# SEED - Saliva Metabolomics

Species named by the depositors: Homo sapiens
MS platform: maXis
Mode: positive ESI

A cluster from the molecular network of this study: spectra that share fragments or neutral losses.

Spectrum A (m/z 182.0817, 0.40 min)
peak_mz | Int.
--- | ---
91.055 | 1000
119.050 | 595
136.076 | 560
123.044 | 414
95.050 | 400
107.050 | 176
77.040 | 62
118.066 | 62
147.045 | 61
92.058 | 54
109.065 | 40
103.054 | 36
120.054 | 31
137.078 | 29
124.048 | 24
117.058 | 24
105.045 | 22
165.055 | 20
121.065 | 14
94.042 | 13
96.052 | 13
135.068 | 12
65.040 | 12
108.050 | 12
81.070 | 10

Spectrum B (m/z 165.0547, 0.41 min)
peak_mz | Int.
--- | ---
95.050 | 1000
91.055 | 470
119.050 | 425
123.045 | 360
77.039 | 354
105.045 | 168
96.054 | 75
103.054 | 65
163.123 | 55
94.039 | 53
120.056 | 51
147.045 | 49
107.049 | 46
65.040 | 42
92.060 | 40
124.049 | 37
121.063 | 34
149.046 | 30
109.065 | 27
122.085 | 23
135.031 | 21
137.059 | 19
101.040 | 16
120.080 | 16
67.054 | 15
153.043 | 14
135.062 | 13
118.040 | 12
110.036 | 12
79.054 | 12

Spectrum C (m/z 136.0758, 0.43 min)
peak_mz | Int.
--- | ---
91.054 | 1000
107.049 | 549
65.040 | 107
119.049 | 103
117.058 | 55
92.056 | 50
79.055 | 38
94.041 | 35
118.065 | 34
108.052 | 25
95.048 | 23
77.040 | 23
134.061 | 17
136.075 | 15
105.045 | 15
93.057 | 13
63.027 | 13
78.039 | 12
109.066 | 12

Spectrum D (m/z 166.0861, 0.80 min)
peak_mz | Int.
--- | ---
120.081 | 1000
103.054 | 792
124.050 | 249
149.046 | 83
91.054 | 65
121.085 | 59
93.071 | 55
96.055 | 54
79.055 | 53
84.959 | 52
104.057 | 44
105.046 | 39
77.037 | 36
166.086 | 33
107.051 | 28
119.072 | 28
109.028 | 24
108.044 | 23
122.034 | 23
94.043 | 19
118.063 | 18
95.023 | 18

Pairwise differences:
A vs D: delta m/z 15.996, +O
A vs B: delta m/z 17.027, +H3N
A vs C: delta m/z 46.006, +CH2O2

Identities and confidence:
D: Formula C9H11NO2, ion [M+H]+. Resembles Phenylalanine (NC(Cc1ccccc1)C(=O)O) but not peak for peak; possibly an isomer. Class: Organic acids and derivatives > Carboxylic acids and derivatives.
A: C9H11NO3, seen as [M+H]+. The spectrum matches Tyrosine, NC(Cc1ccc(O)cc1)C(=O)O (MSI level 2). Class: Carboxylic acids and derivatives.
B: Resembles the [M+H]+ spectrum of Tyrosine (NC(Cc1ccc(O)cc1)C(=O)O, m/z 182.0812); the precursor differs by -H3N. That gives C9H9O3+. Treat the relationship as a lead only.
C: The ion is C8H10NO+. May be an in-source fragment.
